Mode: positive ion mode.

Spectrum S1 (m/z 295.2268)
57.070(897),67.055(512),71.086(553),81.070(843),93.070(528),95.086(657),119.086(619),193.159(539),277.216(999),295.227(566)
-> Fragments: 277.216 C18H29O2+, 95.086 C7H11+, 81.070 C6H9+, 57.070 C4H9+. Ion formula C18H31O3+; adduct and structure open. Estimated probability 1.00. Retention time: 246 s.

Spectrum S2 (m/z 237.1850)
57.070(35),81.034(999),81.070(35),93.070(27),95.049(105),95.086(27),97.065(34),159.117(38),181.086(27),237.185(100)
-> Ion formula C15H25O2+; adduct and structure open. Estimated probability 1.00. Retention time: 234 s.

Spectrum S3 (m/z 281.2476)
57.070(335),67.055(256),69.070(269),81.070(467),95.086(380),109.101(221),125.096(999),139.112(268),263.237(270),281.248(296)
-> Tentative composition C18H33O2+. This ion alone may not settle the call. Estimated probability 0.67. Retention time: 246 s.

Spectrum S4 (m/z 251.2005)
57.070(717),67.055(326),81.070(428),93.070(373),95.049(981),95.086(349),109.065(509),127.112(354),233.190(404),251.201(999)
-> Fragments: 95.049 C6H7O+, 57.070 C4H9+. Ion formula C16H27O2+; adduct and structure open. Estimated probability 0.99. Retention time: 239 s.

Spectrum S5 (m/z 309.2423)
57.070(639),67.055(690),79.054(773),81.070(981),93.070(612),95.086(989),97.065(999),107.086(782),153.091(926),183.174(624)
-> Ion formula C19H33O3+; adduct and structure open. Estimated probability 0.99. Retention time: 239 s.

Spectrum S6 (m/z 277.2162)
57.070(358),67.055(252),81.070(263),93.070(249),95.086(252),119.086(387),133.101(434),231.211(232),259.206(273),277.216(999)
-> Ion formula C18H29O2+; adduct and structure open. Estimated probability 1.00. Retention time: 246 s.

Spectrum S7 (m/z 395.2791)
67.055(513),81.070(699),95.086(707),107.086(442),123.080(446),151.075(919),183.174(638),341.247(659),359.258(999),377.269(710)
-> Ion formula C23H39O5+; adduct and structure open. Estimated probability 0.98. Retention time: 242 s.

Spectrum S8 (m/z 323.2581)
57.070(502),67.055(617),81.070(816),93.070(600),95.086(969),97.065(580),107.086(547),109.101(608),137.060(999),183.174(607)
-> Assigned ions: 137.060 C8H9O2+, 95.086 C7H11+, 81.070 C6H9+. C20H35O3+; most likely C20H34O3 as [M+H]+. No structure assigned. Estimated probability 0.70. Retention time: 243 s.

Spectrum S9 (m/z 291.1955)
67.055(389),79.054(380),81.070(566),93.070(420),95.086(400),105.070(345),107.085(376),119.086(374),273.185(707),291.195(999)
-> Main product ions: 273.185 C18H25O2+, 95.086 C7H11+, 93.070 C7H9+, 81.070 C6H9+, 79.054 C6H7+, 67.055 C5H7+. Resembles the [M+H-2H2O]+ spectrum of FA 18:2;O3 (m/z 293.2111); the precursor differs by -H2. (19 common, 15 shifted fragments) That gives C18H27O3+. The link is tentative. Retention time: 240 s.

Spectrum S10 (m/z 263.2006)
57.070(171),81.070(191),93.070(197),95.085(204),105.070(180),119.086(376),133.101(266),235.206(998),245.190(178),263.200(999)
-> Assigned ions: 235.206 C16H27O+, 119.086 C9H11+. Ion formula C17H27O2+; adduct and structure open. Estimated probability 1.00. Retention time: 237 s.

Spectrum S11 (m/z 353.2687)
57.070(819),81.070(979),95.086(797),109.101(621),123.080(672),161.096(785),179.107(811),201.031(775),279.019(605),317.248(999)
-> Assigned ions: 317.248 C21H33O2+, 179.107 C11H15O2+, 81.070 C6H9+, 57.070 C4H9+. Ion formula C21H37O4+; adduct and structure open. Estimated probability 1.00. Retention time: 244 s.

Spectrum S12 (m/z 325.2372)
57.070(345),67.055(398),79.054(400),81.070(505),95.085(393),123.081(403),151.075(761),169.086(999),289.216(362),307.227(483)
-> Ion formula C19H33O4+; adduct and structure open. Estimated probability 1.00. Retention time: 232 s.

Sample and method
Source given for the study: environmental samples
Instrument: Q Exactive
Method: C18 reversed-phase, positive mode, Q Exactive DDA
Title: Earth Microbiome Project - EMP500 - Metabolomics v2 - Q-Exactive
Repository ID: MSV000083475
